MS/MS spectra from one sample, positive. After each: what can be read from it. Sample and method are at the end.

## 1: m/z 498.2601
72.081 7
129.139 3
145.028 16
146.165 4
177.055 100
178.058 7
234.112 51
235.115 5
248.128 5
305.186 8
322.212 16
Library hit: Di-feruloyl-spermidine; C27H35N3O6; [M+H]+; COc1cc(C=CC(=O)NCCCCNCCCNC(=O)C=Cc2ccc(O)c(OC)c2)ccc1O. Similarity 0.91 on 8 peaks. RT 2.0 min.
Annotated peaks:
322.212: C17H28N3O3+
305.186: C17H25N2O3+
234.112: C13H16NO3+ (*CCCNC(=O)C=Cc1ccc(O)c(OC)c1)
177.055: C10H9O3+ feruloyl acylium
146.165: C7H20N3+
145.028: C9H5O2+

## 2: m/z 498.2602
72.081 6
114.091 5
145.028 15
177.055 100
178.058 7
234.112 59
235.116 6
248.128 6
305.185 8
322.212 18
Level 2: Di-feruloyl-spermidine | C27H35N3O6 | [M+H]+ | COc1cc(C=CC(=O)NCCCCNCCCNC(=O)C=Cc2ccc(O)c(OC)c2)ccc1O. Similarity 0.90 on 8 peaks. RT 2.1 min.
Annotated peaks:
322.212: C17H28N3O3+
305.185: C17H25N2O3+
234.112: C13H16NO3+ (*CCCNC(=O)C=Cc1ccc(O)c(OC)c1)
177.055: C10H9O3+ feruloyl acylium
145.028: C9H5O2+

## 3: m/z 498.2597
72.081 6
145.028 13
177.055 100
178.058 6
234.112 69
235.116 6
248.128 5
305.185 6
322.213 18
Di-feruloyl-spermidine, C27H35N3O6, [M+H]+, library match (level 2). SMILES c1(OC)cc(C=CC(=O)NCCCCNCCCNC(=O)C=Cc2ccc(O)c(OC)c2)ccc1O. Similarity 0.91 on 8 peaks. RT 2.2 min.
Annotated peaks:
322.213: C17H28N3O3+
305.185: C17H25N2O3+
234.112: C13H16NO3+ (*CCCNC(=O)C=Cc1ccc(O)c(OC)c1)
177.055: C10H9O3+ feruloyl acylium
145.028: C9H5O2+

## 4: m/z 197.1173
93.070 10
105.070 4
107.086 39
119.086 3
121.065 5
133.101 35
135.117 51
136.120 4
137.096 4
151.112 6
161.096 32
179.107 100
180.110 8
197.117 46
C11H16O3, seen as [M+H]+. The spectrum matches Loliolide, CC1(C)CC(O)CC2(C)OC(=O)C=C12 (MSI level 2). RT 2.2 min.
Annotated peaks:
197.117: C11H17O3+ (precursor)
179.107: C11H15O2+ (H2O lost)
161.096: C11H13O+ (2 H2O lost)
151.112: C10H15O+ (CH2O2 lost)
137.096: C9H13O+ (C2H4O2 lost)
121.065: C8H9O+ (C3H8O2 lost)
119.086: C9H11+ (C2H6O3 lost)
107.086: C8H11+ (C3H6O3 lost)
105.070: C8H9+ (C3H8O3 lost)
93.070: C7H9+

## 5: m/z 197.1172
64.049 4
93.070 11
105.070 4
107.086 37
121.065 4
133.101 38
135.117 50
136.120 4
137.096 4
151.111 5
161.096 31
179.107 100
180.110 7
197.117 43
[M+H]+, C11H16O3, CC1(C)CC(O)CC2(C)OC(=O)C=C12, Loliolide [level 2]. RT 2.3 min.
Annotated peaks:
197.117: C11H17O3+ (precursor)
179.107: C11H15O2+ (H2O lost)
161.096: C11H13O+ (2 H2O lost)
151.111: C10H15O+ (CH2O2 lost)
137.096: C9H13O+ (C2H4O2 lost)
121.065: C8H9O+ (C3H8O2 lost)
107.086: C8H11+ (C3H6O3 lost)
105.070: C8H9+ (C3H8O3 lost)
93.070: C7H9+

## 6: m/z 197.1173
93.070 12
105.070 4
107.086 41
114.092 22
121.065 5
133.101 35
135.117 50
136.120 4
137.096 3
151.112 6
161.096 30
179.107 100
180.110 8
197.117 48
C11H16O3, seen as [M+H]+. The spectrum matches Loliolide, CC1(C)CC(O)CC2(C)OC(=O)C=C12 (MSI level 2). RT 2.4 min.
Annotated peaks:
197.117: C11H17O3+ (precursor)
179.107: C11H15O2+ (H2O lost)
161.096: C11H13O+ (2 H2O lost)
151.112: C10H15O+ (CH2O2 lost)
137.096: C9H13O+ (C2H4O2 lost)
121.065: C8H9O+ (C3H8O2 lost)
107.086: C8H11+ (C3H6O3 lost)
105.070: C8H9+ (C3H8O3 lost)
93.070: C7H9+

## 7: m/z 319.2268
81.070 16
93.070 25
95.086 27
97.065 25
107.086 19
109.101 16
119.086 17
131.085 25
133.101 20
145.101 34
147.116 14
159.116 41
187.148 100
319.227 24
C20H30O3, [M+H]+: CC1=CC(=O)C(=O)C(C)CC(CO)C(C)CC2C=C(C)C2CC1 or an isomer (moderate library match). The isomer 7-hydroxy-10-(hydroxymethyl)-4,8,11,15-tetramethylbicyclo[11.2.0]pentadeca-4,8,14-trien-6-one (CC1=CC(=O)C(O)C(C)=CC(CO)C(C)CC2C=C(C)C2CC1) fits about as well. RT 3.1 min.
Annotated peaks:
319.227: C20H31O3+ (precursor)
187.148: C14H19+
159.116: C12H15+
145.101: C11H13+
131.085: C10H11+
119.086: C9H11+
109.101: C8H13+
107.086: C8H11+
97.065: C6H9O+
95.086: C7H11+
93.070: C7H9+
81.070: C6H9+

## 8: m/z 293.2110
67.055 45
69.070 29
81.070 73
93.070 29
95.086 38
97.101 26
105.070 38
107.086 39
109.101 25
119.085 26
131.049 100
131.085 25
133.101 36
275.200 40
Formula only (level 4): ion C18H29O3+; adduct uncertain. RT 3.4 min.
Annotated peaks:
275.200: C18H27O2+ (H2O lost)
131.085: C10H11+
131.049: C9H7O+
119.085: C9H11+
109.101: C8H13+
107.086: C8H11+
105.070: C8H9+
97.101: C7H13+
95.086: C7H11+
93.070: C7H9+
81.070: C6H9+
69.070: C5H9+
67.055: C5H7+

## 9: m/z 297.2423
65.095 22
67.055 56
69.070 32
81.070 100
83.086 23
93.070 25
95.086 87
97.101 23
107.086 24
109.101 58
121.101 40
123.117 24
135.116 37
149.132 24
Lipid FA 18:2;O (C18H32O3, [M+H]+), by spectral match. Only the carbons, unsaturation and extra oxygens of the chain are known. RT 3.5 min.
Annotated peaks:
149.132: C11H17+
109.101: C8H13+
107.086: C8H11+
97.101: C7H13+
95.086: C7H11+
93.070: C7H9+
83.086: C6H11+
81.070: C6H9+
69.070: C5H9+
67.055: C5H7+

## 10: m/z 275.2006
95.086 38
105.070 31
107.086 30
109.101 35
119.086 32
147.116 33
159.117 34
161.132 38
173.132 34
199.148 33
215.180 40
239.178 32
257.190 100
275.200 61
Level 3: C18H26O2 | [M+H]+ | Nandrolone or isomer | CC12CCC3C4CCC(=O)C=C4CCC3C1CCC2O Ambiguous: (5alpha)-Estrane-3,17-dione (CC12CCC3C4CCC(=O)CC4CCC3C1CCC2=O) fits too. RT 3.5 min.
Annotated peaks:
275.200: C18H27O2+ (precursor)
257.190: C18H25O+ (H2O lost)
199.148: C15H19+ (C3H8O2 lost)
173.132: C13H17+
161.132: C12H17+
159.117: C12H15+
119.086: C9H11+
109.101: C8H13+
107.086: C8H11+
105.070: C8H9+
95.086: C7H11+

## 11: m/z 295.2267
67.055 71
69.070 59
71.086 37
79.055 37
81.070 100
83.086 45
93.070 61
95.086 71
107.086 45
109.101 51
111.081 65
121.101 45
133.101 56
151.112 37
[M+H]+ of FA 18:3;O, C18H30O3; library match, given at the level the spectrum supports. RT 3.6 min.
Annotated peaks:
151.112: C10H15O+
109.101: C8H13+
107.086: C8H11+
95.086: C7H11+
93.070: C7H9+
83.086: C6H11+
81.070: C6H9+
79.055: C6H7+
71.086: C5H11+
69.070: C5H9+
67.055: C5H7+

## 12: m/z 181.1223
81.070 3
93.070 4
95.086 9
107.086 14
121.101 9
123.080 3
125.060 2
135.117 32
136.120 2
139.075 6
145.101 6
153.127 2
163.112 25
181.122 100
Level 2: Dihydroactinidiolide | C11H16O2 | [M+H]+ | CC1(C)CCCC2(C)OC(=O)C=C12. RT 3.7 min.
Annotated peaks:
181.122: C11H17O2+ (precursor)
163.112: C11H15O+ (H2O lost)
153.127: C10H17O+ (CO lost)
145.101: C11H13+ (2 H2O lost)
139.075: C8H11O2+ (C3H6 lost)
125.060: C7H9O2+ (C4H8 lost)
123.080: C8H11O+ (C3H6O lost)
107.086: C8H11+ (C3H6O2 lost)
95.086: C7H11+ (C4H6O2 lost)
93.070: C7H9+ (C4H8O2 lost)
81.070: C6H9+

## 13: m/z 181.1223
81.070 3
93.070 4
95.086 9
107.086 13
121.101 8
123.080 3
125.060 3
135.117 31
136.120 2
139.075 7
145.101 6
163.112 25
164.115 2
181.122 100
Neutral formula C11H16O2 ([M+H]+); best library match Dihydroactinidiolide, SMILES CC1(C)CCCC2(C)OC(=O)C=C12. RT 3.8 min.
Annotated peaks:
181.122: C11H17O2+ (precursor)
163.112: C11H15O+ (H2O lost)
145.101: C11H13+ (2 H2O lost)
139.075: C8H11O2+ (C3H6 lost)
125.060: C7H9O2+ (C4H8 lost)
123.080: C8H11O+ (C3H6O lost)
107.086: C8H11+ (C3H6O2 lost)
95.086: C7H11+ (C4H6O2 lost)
93.070: C7H9+ (C4H8O2 lost)
81.070: C6H9+

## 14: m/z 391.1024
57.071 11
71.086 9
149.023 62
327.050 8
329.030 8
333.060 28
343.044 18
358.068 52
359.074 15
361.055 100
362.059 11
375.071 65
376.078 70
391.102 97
C19H18O9, [M+H]+: 5,7-dihydroxy-2-(3-hydroxy-4,5-dimethoxyphenyl)-3,6-dimethoxy-4H-chromen-4-one or an isomer (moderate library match). COc1cc(-c2oc3cc(O)c(OC)c(O)c3c(=O)c2OC)cc(O)c1OC. RT 3.8 min.
Annotated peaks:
391.102: C19H19O9+ (precursor)
376.078: C18H16O9+•
375.071: C18H15O9+ (CH4 lost)
361.055: C17H13O9+ (C2H6 lost)
358.068: C18H14O8+•
343.044: C17H11O8+ (C2H8O lost)
333.060: C16H13O8+ (C3H6O lost)
329.030: C16H9O8+ (C3H10O lost)
327.050: C17H11O7+ (C2H8O2 lost)
149.023: C8H5O3+

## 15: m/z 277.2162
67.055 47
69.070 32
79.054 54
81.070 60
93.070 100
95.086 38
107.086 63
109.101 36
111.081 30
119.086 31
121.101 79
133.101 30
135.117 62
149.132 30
[M+H-H2O]+ of FA 18:3;O, C18H30O3; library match, given at the level the spectrum supports. Only the carbons, unsaturation and extra oxygens of the chain are known. RT 3.9 min.
Annotated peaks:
149.132: C11H17+
119.086: C9H11+
111.081: C7H11O+
109.101: C8H13+
107.086: C8H11+
95.086: C7H11+
93.070: C7H9+
81.070: C6H9+
79.054: C6H7+
69.070: C5H9+
67.055: C5H7+

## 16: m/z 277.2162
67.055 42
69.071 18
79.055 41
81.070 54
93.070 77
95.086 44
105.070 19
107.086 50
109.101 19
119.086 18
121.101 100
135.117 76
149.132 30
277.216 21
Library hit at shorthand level: FA 18:3;O | C18H30O3 | [M+H-H2O]+. RT 4.3 min.
Annotated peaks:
277.216: C18H29O2+ (precursor)
149.132: C11H17+
119.086: C9H11+
109.101: C8H13+
107.086: C8H11+
105.070: C8H9+
95.086: C7H11+
93.070: C7H9+
81.070: C6H9+
79.055: C6H7+
69.071: C5H9+
67.055: C5H7+

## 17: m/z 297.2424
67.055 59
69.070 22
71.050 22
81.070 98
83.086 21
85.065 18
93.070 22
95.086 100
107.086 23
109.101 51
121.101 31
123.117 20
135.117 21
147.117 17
[M+H]+ of FA 18:2;O, C18H32O3; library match, given at the level the spectrum supports. RT 4.5 min.
Annotated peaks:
109.101: C8H13+
107.086: C8H11+
95.086: C7H11+
93.070: C7H9+
85.065: C5H9O+
83.086: C6H11+
81.070: C6H9+
71.050: C4H7O+
69.070: C5H9+
67.055: C5H7+

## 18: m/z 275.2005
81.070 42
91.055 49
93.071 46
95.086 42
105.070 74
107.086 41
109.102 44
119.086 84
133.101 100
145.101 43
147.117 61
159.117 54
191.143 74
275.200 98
Lipid FA 18:4;O (C18H28O3, [M+H-H2O]+), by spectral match. RT 4.7 min.
Annotated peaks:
275.200: C18H27O2+ (precursor)
159.117: C12H15+
145.101: C11H13+
119.086: C9H11+
109.102: C8H13+
107.086: C8H11+
105.070: C8H9+
95.086: C7H11+
93.071: C7H9+
91.055: C7H7+
81.070: C6H9+

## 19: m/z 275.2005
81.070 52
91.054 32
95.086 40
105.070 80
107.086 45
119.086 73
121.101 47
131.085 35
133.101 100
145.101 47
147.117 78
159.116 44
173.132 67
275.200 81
[M+H-H2O]+ of FA 18:4;O, C18H28O3; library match, given at the level the spectrum supports. Only the carbons, unsaturation and extra oxygens of the chain are known. RT 4.7 min.
Annotated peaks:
275.200: C18H27O2+ (precursor)
173.132: C13H17+
159.116: C12H15+
145.101: C11H13+
131.085: C10H11+
119.086: C9H11+
107.086: C8H11+
105.070: C8H9+
95.086: C7H11+
91.054: C7H7+
81.070: C6H9+

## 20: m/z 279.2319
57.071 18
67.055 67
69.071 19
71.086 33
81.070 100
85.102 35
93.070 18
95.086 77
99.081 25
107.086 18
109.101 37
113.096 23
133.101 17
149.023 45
FA 18:2;O, C18H32O3, [M+H-H2O]+ (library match). RT 4.9 min.
Annotated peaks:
113.096: C7H13O+
109.101: C8H13+
107.086: C8H11+
99.081: C6H11O+
95.086: C7H11+
93.070: C7H9+
85.102: C6H13+
81.070: C6H9+
71.086: C5H11+
69.071: C5H9+
67.055: C5H7+
57.071: C4H9+

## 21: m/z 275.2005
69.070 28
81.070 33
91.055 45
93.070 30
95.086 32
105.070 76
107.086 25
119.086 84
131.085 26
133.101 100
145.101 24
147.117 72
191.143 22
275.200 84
C18H28O3, seen as [M+H-H2O]+: FA 18:4;O. RT 4.9 min.
Annotated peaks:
275.200: C18H27O2+ (precursor)
145.101: C11H13+
131.085: C10H11+
119.086: C9H11+
107.086: C8H11+
105.070: C8H9+
95.086: C7H11+
93.070: C7H9+
91.055: C7H7+
81.070: C6H9+
69.070: C5H9+

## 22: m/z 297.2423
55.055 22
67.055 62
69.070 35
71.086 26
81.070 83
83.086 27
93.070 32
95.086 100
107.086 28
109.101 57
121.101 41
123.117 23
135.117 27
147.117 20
[M+H]+ of FA 18:2;O, C18H32O3; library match, given at the level the spectrum supports. RT 4.9 min.
Annotated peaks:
109.101: C8H13+
107.086: C8H11+
95.086: C7H11+
93.070: C7H9+
83.086: C6H11+
81.070: C6H9+
71.086: C5H11+
69.070: C5H9+
67.055: C5H7+
55.055: C4H7+

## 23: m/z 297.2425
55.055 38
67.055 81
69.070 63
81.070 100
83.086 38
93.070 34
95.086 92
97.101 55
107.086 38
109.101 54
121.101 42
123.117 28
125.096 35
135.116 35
Lipid FA 18:2;O (C18H32O3, [M+H]+), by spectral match. RT 5.0 min.
Annotated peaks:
125.096: C8H13O+
109.101: C8H13+
107.086: C8H11+
97.101: C7H13+
95.086: C7H11+
93.070: C7H9+
83.086: C6H11+
81.070: C6H9+
69.070: C5H9+
67.055: C5H7+
55.055: C4H7+

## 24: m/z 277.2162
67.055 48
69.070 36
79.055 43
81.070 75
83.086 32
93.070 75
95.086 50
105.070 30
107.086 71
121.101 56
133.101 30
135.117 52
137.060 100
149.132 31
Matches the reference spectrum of FA 18:3;O: C18H30O3, ion [M+H-H2O]+. RT 5.1 min.
Annotated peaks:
149.132: C11H17+
137.060: C8H9O2+
107.086: C8H11+
105.070: C8H9+
95.086: C7H11+
93.070: C7H9+
83.086: C6H11+
81.070: C6H9+
79.055: C6H7+
69.070: C5H9+
67.055: C5H7+

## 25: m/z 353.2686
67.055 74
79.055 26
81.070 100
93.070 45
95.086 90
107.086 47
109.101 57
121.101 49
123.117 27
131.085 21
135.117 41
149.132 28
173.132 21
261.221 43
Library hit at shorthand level: MG 18:3 | C21H36O4 | [M+H]+. RT 5.1 min.
Annotated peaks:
261.221: C18H29O+ (C3H8O3 lost)
173.132: C13H17+
149.132: C11H17+
131.085: C10H11+
109.101: C8H13+
107.086: C8H11+
95.086: C7H11+
93.070: C7H9+
81.070: C6H9+
79.055: C6H7+
67.055: C5H7+

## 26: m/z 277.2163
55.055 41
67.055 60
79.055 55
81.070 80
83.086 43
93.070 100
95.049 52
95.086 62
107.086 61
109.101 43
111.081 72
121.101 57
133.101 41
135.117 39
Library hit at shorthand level: FA 18:4 | C18H28O2 | [M+H]+. RT 5.1 min.
Annotated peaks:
111.081: C7H11O+
109.101: C8H13+
107.086: C8H11+
95.086: C7H11+
95.049: C6H7O+
93.070: C7H9+
83.086: C6H11+
81.070: C6H9+
79.055: C6H7+
67.055: C5H7+
55.055: C4H7+

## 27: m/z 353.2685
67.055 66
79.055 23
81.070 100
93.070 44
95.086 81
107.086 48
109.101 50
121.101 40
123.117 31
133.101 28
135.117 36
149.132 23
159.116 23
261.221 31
C21H36O4, seen as [M+H]+: MG 18:3. Double-bond position and branching are not determined. RT 5.2 min.
Annotated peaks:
261.221: C18H29O+ (C3H8O3 lost)
159.116: C12H15+
149.132: C11H17+
109.101: C8H13+
107.086: C8H11+
95.086: C7H11+
93.070: C7H9+
81.070: C6H9+
79.055: C6H7+
67.055: C5H7+

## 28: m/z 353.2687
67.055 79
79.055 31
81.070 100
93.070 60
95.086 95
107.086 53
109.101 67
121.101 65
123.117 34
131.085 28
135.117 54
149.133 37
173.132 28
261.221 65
MG 18:3, C21H36O4, [M+H]+ (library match). RT 5.3 min.
Annotated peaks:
261.221: C18H29O+ (C3H8O3 lost)
173.132: C13H17+
149.133: C11H17+
131.085: C10H11+
109.101: C8H13+
107.086: C8H11+
95.086: C7H11+
93.070: C7H9+
81.070: C6H9+
79.055: C6H7+
67.055: C5H7+

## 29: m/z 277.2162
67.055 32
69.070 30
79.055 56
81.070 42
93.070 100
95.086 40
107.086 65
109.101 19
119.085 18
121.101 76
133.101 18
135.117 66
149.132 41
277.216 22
[M+H-H2O]+ of FA 18:3;O, C18H30O3; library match, given at the level the spectrum supports. RT 5.3 min.
Annotated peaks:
277.216: C18H29O2+ (precursor)
149.132: C11H17+
119.085: C9H11+
109.101: C8H13+
107.086: C8H11+
95.086: C7H11+
93.070: C7H9+
81.070: C6H9+
79.055: C6H7+
69.070: C5H9+
67.055: C5H7+

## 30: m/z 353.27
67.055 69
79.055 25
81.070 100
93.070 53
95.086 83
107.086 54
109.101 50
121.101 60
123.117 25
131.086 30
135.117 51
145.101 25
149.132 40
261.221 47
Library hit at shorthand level: MG 18:3 | C21H36O4 | [M+H]+. RT 5.3 min.
Annotated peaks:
261.221: C18H29O+ (C3H8O3 lost)
149.132: C11H17+
145.101: C11H13+
131.086: C10H11+
109.101: C8H13+
107.086: C8H11+
95.086: C7H11+
93.070: C7H9+
81.070: C6H9+
79.055: C6H7+
67.055: C5H7+

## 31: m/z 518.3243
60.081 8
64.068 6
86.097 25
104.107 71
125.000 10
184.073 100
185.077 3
[M+H]+ of LPC 18:3, C26H48NO7P (rule-based lipid annotation). RT 5.4 min.
Annotated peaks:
184.073: C5H15NO4P+
125.000: C2H6O4P+
104.107: C5H14NO+
86.097: C5H12N+
60.081: C3H10N+

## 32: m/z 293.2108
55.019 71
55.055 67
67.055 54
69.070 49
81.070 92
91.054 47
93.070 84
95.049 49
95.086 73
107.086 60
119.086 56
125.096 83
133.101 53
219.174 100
Precursor ion composition C18H29O3+; no structure assigned. RT 5.5 min.
Annotated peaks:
219.174: C15H23O+ (C3H6O2 lost)
125.096: C8H13O+
119.086: C9H11+
107.086: C8H11+
95.086: C7H11+
95.049: C6H7O+
93.070: C7H9+
91.054: C7H7+
81.070: C6H9+
69.070: C5H9+
67.055: C5H7+
55.055: C4H7+
55.019: C3H3O+

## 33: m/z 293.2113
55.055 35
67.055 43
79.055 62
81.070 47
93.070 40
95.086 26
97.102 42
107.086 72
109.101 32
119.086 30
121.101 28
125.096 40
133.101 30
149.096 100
FA 18:3;O2, C18H30O4, [M+H-H2O]+ (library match). RT 5.6 min.
Annotated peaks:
149.096: C10H13O+
125.096: C8H13O+
119.086: C9H11+
109.101: C8H13+
107.086: C8H11+
97.102: C7H13+
95.086: C7H11+
93.070: C7H9+
81.070: C6H9+
79.055: C6H7+
67.055: C5H7+
55.055: C4H7+

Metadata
Sample origin: Euphorbiaceae
Mass spectrometer: Q-Exactive Plus
Preparation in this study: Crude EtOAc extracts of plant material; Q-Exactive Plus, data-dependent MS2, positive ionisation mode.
Extract: ethyl acetate
Method: Q-Exactive Plus, ddMS2, positive mode
Setting: New Caledonia
Material: plant crude extract
Data set: New Caledonian Euphorbiaceae part1
Keywords: euphorbiaceae, new-caledonia
